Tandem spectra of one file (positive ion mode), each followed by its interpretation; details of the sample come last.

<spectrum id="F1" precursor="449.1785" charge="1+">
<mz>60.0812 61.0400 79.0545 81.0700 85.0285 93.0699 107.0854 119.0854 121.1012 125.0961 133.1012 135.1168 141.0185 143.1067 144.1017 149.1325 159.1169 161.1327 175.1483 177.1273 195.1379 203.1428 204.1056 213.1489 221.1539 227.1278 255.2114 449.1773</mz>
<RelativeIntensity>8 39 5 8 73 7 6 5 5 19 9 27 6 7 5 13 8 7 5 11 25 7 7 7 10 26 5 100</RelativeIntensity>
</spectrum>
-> Likely formula C21H30O9 ([M+Na]+, ion C21H30NaO9+). Another ion of the same compound would help confirm this. Confidence 0.91. Retention 204 s.
Peak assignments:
79.0545 C6H7+
81.0700 C6H9+
85.0285 C4H5O2+
93.0699 C7H9+
107.0854 C8H11+
119.0854 C9H11+
121.1012 C9H13+
125.0961 C8H13O+
133.1012 C10H13+
135.1168 C10H15+
141.0185 C6H5O4+
143.1067 C8H15O2+
149.1325 C11H17+
159.1169 C12H15+
161.1327 C12H17+
175.1483 C13H19+
177.1273 C12H17O+
195.1379 C12H19O2+
203.1428 C14H19O+
213.1489 C12H21O3+
221.1539 C14H21O2+
227.1278 C12H19O4+
449.1773 precursor

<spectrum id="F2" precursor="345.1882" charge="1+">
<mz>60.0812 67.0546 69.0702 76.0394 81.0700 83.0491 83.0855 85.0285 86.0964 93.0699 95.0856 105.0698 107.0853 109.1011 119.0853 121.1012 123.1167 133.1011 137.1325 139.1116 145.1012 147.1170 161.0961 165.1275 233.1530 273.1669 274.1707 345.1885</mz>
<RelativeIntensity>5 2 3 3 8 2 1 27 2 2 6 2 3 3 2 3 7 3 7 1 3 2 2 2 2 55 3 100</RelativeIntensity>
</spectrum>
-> Likely formula C15H30O7 ([M+Na]+, ion C15H30NaO7+). Another ion of the same compound would help confirm this. Confidence 0.91. Retention 206 s.
Peak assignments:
69.0702 C5H9+
81.0700 C6H9+
85.0285 C4H5O2+
93.0699 C7H9+
95.0856 C7H11+
107.0853 C8H11+
109.1011 C8H13+
119.0853 C9H11+
121.1012 C9H13+
123.1167 C9H15+
133.1011 C10H13+
137.1325 C10H17+
145.1012 C11H13+
273.1669 C12H26NaO5+
345.1885 precursor

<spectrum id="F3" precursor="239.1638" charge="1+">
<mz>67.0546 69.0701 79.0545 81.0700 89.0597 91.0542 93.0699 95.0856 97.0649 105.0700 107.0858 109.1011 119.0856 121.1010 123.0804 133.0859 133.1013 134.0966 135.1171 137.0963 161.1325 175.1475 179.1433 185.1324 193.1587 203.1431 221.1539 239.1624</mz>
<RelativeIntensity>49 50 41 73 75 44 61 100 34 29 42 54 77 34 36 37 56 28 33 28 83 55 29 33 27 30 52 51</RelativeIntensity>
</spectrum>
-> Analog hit: 5-hydroxyculmorin | CC1(C)C(O)CCC2(C)C3C(O)CC2(C)C(O)C31 | [M+H-H2O]+ | delta +1.9793 | +O -CH2. That gives C14H23O3+. Treat the relationship as a lead only. Retention 208 s.
Peak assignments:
67.0546 C5H7+
69.0701 C5H9+
79.0545 C6H7+
81.0700 C6H9+
91.0542 C7H7+
93.0699 C7H9+
95.0856 C7H11+
97.0649 C6H9O+
105.0700 C8H9+
107.0858 C8H11+
109.1011 C8H13+
119.0856 C9H11+
121.1010 C9H13+
123.0804 C8H11O+
133.1013 C10H13+
135.1171 C10H15+
137.0963 C9H13O+
161.1325 C12H17+
175.1475 C13H19+
179.1433 C12H19O+
193.1587 C13H21O+
203.1431 C14H19O+
221.1539 C14H21O2+
239.1624 precursor

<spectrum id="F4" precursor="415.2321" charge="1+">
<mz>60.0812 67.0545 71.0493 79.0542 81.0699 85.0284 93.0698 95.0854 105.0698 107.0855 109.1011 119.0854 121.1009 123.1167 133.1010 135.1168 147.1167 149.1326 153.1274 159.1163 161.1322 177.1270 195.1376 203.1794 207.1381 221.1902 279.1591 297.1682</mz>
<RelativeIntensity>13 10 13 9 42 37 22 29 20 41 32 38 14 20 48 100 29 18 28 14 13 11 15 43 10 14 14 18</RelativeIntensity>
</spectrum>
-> Ion formula C21H35O8+; adduct and structure open. Confidence 0.99. Retention 215 s.
Peak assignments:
67.0545 C5H7+
71.0493 C4H7O+
79.0542 C6H7+
81.0699 C6H9+
85.0284 C4H5O2+
93.0698 C7H9+
95.0854 C7H11+
105.0698 C8H9+
107.0855 C8H11+
109.1011 C8H13+
119.0854 C9H11+
121.1009 C9H13+
123.1167 C9H15+
133.1010 C10H13+
135.1168 C10H15+
147.1167 C11H15+
149.1326 C11H17+
153.1274 C10H17O+
159.1163 C12H15+
161.1322 C12H17+
177.1270 C12H17O+
195.1376 C12H19O2+
203.1794 C15H23+
207.1381 C13H19O2+
221.1902 C15H25O+
279.1591 C16H23O4+

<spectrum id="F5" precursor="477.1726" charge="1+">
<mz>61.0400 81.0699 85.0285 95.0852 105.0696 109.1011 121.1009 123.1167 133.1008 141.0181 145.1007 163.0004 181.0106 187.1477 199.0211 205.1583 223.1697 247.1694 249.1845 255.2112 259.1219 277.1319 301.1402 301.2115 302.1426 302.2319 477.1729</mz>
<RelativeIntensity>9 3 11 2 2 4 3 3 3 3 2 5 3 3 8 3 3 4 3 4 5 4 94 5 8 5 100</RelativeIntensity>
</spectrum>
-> Likely formula C22H30O10 ([M+Na]+, ion C22H30NaO10+). Confidence 0.93. Retention 218 s.
Peak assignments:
85.0285 C4H5O2+
109.1011 C8H13+
163.0004 C6H4NaO4+
199.0211 C6H8NaO6+
247.1694 C16H23O2+
301.1402 C16H22NaO4+
477.1729 precursor

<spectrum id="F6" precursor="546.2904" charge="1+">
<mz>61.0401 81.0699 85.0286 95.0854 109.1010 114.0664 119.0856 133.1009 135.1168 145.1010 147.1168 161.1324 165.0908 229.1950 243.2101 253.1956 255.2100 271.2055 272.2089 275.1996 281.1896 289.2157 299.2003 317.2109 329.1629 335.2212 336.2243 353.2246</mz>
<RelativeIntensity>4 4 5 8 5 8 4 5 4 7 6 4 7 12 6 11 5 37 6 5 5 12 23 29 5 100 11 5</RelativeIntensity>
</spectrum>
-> Likely formula C26H40O11 ([M+NH4]+, ion C26H44NO11+). Confidence 0.98. Retention 219 s.
Peak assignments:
85.0286 C4H5O2+
95.0854 C7H11+
109.1010 C8H13+
119.0856 C9H11+
133.1009 C10H13+
135.1168 C10H15+
145.1010 C11H13+
147.1168 C11H15+
161.1324 C12H17+
165.0908 C10H13O2+
229.1950 C17H25+
243.2101 C18H27+
253.1956 C19H25+
255.2100 C19H27+
271.2055 C19H27O+
275.1996 C18H27O2+
281.1896 C20H25O+
289.2157 C19H29O2+
299.2003 C20H27O2+
317.2109 C20H29O3+
335.2212 C20H31O4+

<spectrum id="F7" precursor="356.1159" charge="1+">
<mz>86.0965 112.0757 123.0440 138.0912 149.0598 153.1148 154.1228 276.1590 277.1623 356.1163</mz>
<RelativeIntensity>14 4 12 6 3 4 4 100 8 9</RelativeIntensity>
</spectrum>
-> Likely formula C16H21NO6S ([M+H]+, ion C16H22NO6S+). Likely class: Organic sulfuric acids and derivatives. Confidence 0.94. Retention 220 s.
Candidates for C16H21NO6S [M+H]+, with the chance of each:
O=C(C=CCCc1ccc(OS(=O)(=O)O)c(O)c1)N1CCCCC1 (in silico): 9%
O=C(C=CCCc1ccc(O)c(OS(=O)(=O)O)c1)N1CCCCC1 (in silico): 6%
not listed: 85%
Peak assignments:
86.0965 C5H12N+
123.0440 C7H7O2+
138.0912 C8H12NO+
276.1590 C16H22NO3+
356.1163 precursor

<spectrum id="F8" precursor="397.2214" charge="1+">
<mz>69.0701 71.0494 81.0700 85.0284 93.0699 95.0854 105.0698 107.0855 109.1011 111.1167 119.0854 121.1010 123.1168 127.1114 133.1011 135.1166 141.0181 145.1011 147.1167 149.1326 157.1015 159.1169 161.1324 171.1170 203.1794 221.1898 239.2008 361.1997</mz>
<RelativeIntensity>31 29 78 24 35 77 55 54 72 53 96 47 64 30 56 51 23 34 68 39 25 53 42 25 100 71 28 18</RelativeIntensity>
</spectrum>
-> Ion formula C21H33O7+; adduct and structure open. Confidence 1.00. Retention 223 s.
Peak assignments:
69.0701 C5H9+
71.0494 C4H7O+
81.0700 C6H9+
85.0284 C4H5O2+
93.0699 C7H9+
95.0854 C7H11+
105.0698 C8H9+
107.0855 C8H11+
109.1011 C8H13+
111.1167 C8H15+
119.0854 C9H11+
121.1010 C9H13+
123.1168 C9H15+
127.1114 C8H15O+
133.1011 C10H13+
135.1166 C10H15+
141.0181 C6H5O4+
145.1011 C11H13+
147.1167 C11H15+
149.1326 C11H17+
157.1015 C12H13+
159.1169 C12H15+
161.1324 C12H17+
171.1170 C13H15+
203.1794 C15H23+
221.1898 C15H25O+
239.2008 C15H27O2+
361.1997 C21H29O5+

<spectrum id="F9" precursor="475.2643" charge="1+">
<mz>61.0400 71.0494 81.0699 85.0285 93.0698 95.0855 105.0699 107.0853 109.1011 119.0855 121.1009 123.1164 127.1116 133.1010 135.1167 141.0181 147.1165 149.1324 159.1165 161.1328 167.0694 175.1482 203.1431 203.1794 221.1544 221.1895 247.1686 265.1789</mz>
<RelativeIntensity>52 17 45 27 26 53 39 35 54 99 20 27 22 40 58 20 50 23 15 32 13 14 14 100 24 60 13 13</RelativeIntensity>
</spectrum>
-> Ion formula C22H39N2O9+; adduct and structure open. Another ion of the same compound would help confirm this. Confidence 0.94. Retention 224 s.
Peak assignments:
71.0494 C4H7O+
81.0699 C6H9+
85.0285 C4H5O2+
93.0698 C7H9+
95.0855 C7H11+
105.0699 C8H9+
107.0853 C8H11+
109.1011 C8H13+
119.0855 C9H11+
121.1009 C9H13+
123.1164 C9H15+
127.1116 C8H15O+
133.1010 C10H13+
135.1167 C10H15+
141.0181 C6H5O4+
147.1165 C11H15+
149.1324 C11H17+
159.1165 C12H15+
161.1328 C12H17+
167.0694 C9H11O3+
175.1482 C13H19+
203.1431 C14H19O+
203.1794 C15H23+
221.1544 C14H21O2+
221.1895 C15H25O+
247.1686 C16H23O2+
265.1789 C16H25O3+

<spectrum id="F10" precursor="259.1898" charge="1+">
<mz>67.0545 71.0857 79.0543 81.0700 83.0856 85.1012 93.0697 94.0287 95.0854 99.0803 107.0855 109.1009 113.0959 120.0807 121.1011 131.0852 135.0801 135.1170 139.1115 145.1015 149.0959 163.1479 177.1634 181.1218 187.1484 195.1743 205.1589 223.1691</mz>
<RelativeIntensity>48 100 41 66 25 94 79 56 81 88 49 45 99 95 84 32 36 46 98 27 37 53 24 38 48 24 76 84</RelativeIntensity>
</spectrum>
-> Unassigned. Retention 225 s.

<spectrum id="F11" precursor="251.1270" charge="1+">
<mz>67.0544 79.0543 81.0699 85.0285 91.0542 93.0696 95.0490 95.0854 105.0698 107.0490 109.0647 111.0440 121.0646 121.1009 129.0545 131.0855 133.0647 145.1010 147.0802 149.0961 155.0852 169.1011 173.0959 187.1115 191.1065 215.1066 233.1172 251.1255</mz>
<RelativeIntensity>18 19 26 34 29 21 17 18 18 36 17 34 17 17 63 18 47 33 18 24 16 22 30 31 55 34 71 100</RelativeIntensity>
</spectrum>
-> Not annotated. Retention 226 s.

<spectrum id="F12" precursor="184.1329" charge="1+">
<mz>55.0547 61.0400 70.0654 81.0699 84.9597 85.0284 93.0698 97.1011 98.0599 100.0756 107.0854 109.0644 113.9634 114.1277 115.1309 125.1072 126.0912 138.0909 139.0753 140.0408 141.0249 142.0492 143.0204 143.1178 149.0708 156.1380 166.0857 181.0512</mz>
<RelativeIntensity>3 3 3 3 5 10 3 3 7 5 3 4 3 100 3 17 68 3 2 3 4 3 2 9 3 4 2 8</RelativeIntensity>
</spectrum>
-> Ion formula C10H18NO2+; adduct and structure open. Confidence 0.99. Retention 230 s.
Candidates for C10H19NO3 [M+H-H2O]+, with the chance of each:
N-Acetylaminooctanoic acid, CCCCCCC(NC(C)=O)C(=O)O: 29%
not listed: 71%
Peak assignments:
85.0284 C4H5O2+
98.0599 C5H8NO+
100.0756 C5H10NO+
109.0644 C7H9O+
114.1277 C7H16N+
126.0912 C7H12NO+
156.1380 C9H18NO+

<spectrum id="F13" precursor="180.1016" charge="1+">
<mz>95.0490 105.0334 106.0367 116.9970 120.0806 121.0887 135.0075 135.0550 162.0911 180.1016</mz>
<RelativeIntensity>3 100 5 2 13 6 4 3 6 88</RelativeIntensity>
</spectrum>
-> Ion formula C10H14NO2+; adduct and structure open. Confidence 1.00. Retention 235 s.
Peak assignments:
105.0334 C7H5O+
120.0806 C8H10N+
162.0911 C10H12NO+
180.1016 precursor

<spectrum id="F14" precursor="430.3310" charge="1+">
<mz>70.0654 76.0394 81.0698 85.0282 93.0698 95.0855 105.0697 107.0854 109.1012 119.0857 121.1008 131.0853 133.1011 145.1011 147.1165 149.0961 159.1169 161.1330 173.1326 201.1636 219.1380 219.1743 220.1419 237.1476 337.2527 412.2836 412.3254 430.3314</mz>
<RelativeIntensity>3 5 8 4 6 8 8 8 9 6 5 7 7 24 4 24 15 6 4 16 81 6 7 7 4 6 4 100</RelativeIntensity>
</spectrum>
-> Ion formula C27H44NO3+; adduct and structure open. Confidence 1.00. Retention 235 s.
Peak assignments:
70.0654 C4H8N+
76.0394 C2H6NO2+
81.0698 C6H9+
85.0282 C4H5O2+
93.0698 C7H9+
95.0855 C7H11+
105.0697 C8H9+
107.0854 C8H11+
109.1012 C8H13+
119.0857 C9H11+
121.1008 C9H13+
131.0853 C10H11+
133.1011 C10H13+
145.1011 C11H13+
147.1165 C11H15+
149.0961 C10H13O+
159.1169 C12H15+
161.1330 C12H17+
173.1326 C13H17+
201.1636 C15H21+
219.1380 C14H19O2+
219.1743 C15H23O+
237.1476 C14H21O3+
337.2527 C24H33O+
430.3314 precursor

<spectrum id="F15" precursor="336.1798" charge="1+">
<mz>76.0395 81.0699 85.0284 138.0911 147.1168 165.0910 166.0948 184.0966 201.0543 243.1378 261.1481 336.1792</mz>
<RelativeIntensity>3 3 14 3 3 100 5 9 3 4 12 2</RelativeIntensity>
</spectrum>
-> Ion formula C18H26NO5+; adduct and structure open. Confidence 1.00. Retention 235 s.
Peak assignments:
85.0284 C4H5O2+
165.0910 C10H13O2+
184.0966 C9H14NO3+
261.1481 C16H21O3+
336.1792 precursor

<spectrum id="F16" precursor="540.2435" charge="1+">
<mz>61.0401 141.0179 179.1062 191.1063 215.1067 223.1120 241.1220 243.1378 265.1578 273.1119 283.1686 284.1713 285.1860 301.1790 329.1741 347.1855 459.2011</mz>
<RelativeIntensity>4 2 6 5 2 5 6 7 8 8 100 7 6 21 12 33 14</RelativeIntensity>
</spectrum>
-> Best ion formula, uncertain: C26H38NO11+. Confidence 0.70. Retention 245 s.
Peak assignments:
179.1062 C11H15O2+
191.1063 C12H15O2+
223.1120 C16H15O+
241.1220 C16H17O2+
243.1378 C16H19O2+
265.1578 C19H21O+
273.1119 C16H17O4+
283.1686 C19H23O2+
301.1790 C19H25O3+
329.1741 C20H25O4+
347.1855 C20H27O5+
459.2011 C25H31O8+

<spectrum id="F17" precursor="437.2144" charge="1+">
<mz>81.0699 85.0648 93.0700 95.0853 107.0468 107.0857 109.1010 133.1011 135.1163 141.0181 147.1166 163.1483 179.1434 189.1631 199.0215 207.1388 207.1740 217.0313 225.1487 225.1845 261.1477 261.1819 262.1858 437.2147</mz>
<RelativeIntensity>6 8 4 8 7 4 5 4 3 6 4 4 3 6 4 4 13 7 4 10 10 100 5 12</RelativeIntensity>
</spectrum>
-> Likely formula C21H34O8 ([M+Na]+, ion C21H34NaO8+). Confidence 0.96. Retention 248 s.
Peak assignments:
81.0699 C6H9+
85.0648 C5H9O+
95.0853 C7H11+
107.0468 C5H8NaO+
107.0857 C8H11+
109.1010 C8H13+
141.0181 C6H5O4+
189.1631 C14H21+
207.1740 C14H23O+
217.0313 C6H10NaO7+
225.1487 C13H21O3+
225.1845 C14H25O2+
261.1477 C16H21O3+
261.1819 C15H26NaO2+
437.2147 precursor

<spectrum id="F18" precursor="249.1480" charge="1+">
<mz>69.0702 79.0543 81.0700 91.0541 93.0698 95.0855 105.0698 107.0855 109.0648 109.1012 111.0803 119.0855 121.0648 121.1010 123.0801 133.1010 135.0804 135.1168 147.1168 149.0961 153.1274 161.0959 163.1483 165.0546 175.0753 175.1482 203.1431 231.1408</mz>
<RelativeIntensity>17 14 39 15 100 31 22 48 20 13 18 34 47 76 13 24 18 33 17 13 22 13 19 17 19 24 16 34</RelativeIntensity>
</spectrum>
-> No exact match. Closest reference: Walleminone, C=C1CC(O)C(O)C(C)C(=O)CC2C1CC2(C)C ([M+H-H2O]+ 235.1693), shifted by +13.9793 (+O -H2). That gives C15H21O3+. The link is tentative. Retention 250 s.
Peak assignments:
69.0702 C5H9+
79.0543 C6H7+
81.0700 C6H9+
91.0541 C7H7+
93.0698 C7H9+
95.0855 C7H11+
105.0698 C8H9+
107.0855 C8H11+
109.0648 C7H9O+
109.1012 C8H13+
111.0803 C7H11O+
119.0855 C9H11+
121.0648 C8H9O+
121.1010 C9H13+
123.0801 C8H11O+
133.1010 C10H13+
135.0804 C9H11O+
135.1168 C10H15+
147.1168 C11H15+
149.0961 C10H13O+
161.0959 C11H13O+
175.0753 C11H11O2+
175.1482 C13H19+
203.1431 C14H19O+

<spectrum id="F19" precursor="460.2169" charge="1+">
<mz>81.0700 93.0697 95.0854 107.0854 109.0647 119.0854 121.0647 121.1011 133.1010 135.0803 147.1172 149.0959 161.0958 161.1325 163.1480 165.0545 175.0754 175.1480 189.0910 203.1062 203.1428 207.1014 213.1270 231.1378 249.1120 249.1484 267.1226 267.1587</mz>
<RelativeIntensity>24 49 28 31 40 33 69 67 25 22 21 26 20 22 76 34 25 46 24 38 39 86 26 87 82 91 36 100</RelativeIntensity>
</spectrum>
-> Likely formula C21H30O10 ([M+NH4]+, ion C21H34NO10+). Confidence 0.99. Retention 250 s.
Peak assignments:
81.0700 C6H9+
93.0697 C7H9+
95.0854 C7H11+
107.0854 C8H11+
109.0647 C7H9O+
119.0854 C9H11+
121.0647 C8H9O+
121.1011 C9H13+
133.1010 C10H13+
135.0803 C9H11O+
147.1172 C11H15+
149.0959 C10H13O+
161.0958 C11H13O+
161.1325 C12H17+
163.1480 C12H19+
165.0545 C9H9O3+
175.0754 C11H11O2+
175.1480 C13H19+
189.0910 C12H13O2+
203.1062 C13H15O2+
203.1428 C14H19O+
207.1014 C12H15O3+
213.1270 C15H17O+
231.1378 C15H19O2+
249.1120 C14H17O4+
249.1484 C15H21O3+
267.1226 C14H19O5+
267.1587 C15H23O4+

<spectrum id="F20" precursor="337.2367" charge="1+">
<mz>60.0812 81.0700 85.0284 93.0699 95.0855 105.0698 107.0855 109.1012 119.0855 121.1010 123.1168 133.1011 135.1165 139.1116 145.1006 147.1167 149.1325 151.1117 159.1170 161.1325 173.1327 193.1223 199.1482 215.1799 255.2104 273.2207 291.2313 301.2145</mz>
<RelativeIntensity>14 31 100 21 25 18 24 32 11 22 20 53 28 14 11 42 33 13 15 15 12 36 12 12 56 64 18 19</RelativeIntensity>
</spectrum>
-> Ion formula C20H33O4+; adduct and structure open. Confidence 1.00. Retention 251 s.
Peak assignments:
81.0700 C6H9+
85.0284 C4H5O2+
93.0699 C7H9+
95.0855 C7H11+
105.0698 C8H9+
107.0855 C8H11+
109.1012 C8H13+
119.0855 C9H11+
121.1010 C9H13+
123.1168 C9H15+
133.1011 C10H13+
135.1165 C10H15+
139.1116 C9H15O+
145.1006 C11H13+
147.1167 C11H15+
149.1325 C11H17+
151.1117 C10H15O+
159.1170 C12H15+
161.1325 C12H17+
173.1327 C13H17+
193.1223 C12H17O2+
215.1799 C16H23+
255.2104 C19H27+
273.2207 C19H29O+
291.2313 C19H31O2+

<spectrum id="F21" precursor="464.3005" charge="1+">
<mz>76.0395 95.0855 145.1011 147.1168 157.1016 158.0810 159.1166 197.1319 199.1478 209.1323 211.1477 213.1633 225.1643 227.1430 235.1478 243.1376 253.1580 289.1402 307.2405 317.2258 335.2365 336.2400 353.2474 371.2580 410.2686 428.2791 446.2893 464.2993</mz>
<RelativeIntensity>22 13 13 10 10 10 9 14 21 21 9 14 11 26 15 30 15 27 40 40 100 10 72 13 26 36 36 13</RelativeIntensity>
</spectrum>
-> Likely formula C26H41NO6 ([M+H]+, ion C26H42NO6+). Confidence 0.95. Retention 251 s.
Candidates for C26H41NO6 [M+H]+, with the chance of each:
7-oxo-glycodeoxycholate, CC(CCC(=O)NCC(=O)O)C1CCC2C3C(=O)CC4CC(O)CCC4(C)C3CC(O)C12C: 50%
not listed: 50%
Peak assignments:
76.0395 C2H6NO2+
95.0855 C7H11+
145.1011 C11H13+
147.1168 C11H15+
157.1016 C12H13+
158.0810 C7H12NO3+
159.1166 C12H15+
197.1319 C15H17+
199.1478 C15H19+
209.1323 C16H17+
211.1477 C16H19+
213.1633 C16H21+
225.1643 C17H21+
227.1430 C16H19O+
235.1478 C18H19+
243.1376 C16H19O2+
253.1580 C18H21O+
317.2258 C24H29+
335.2365 C24H31O+
353.2474 C24H33O2+
371.2580 C24H35O3+
410.2686 C26H36NO3+
428.2791 C26H38NO4+
446.2893 C26H40NO5+
464.2993 precursor

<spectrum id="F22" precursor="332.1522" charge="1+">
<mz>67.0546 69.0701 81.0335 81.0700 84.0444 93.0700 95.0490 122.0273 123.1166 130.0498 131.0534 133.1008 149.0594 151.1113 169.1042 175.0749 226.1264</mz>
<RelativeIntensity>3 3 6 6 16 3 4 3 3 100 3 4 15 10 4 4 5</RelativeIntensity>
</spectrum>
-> Likely formula C15H25NO5S ([M+H]+, ion C15H26NO5S+). Likely class: Carboxylic acids and derivatives. Confidence 0.97. Retention 255 s.
Peak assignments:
81.0335 C5H5O+
81.0700 C6H9+
84.0444 C4H6NO+
95.0490 C6H7O+
130.0498 C5H8NO3+
149.0594 C9H9O2+
151.1113 C10H15O+
175.0749 C11H11O2+
226.1264 C12H20NOS+

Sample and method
Organism: Homo sapiens
Mass spectrometer: Q Exactive
Run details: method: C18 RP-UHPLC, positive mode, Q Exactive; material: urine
Title: IIN - Seed Urine Data
Accession: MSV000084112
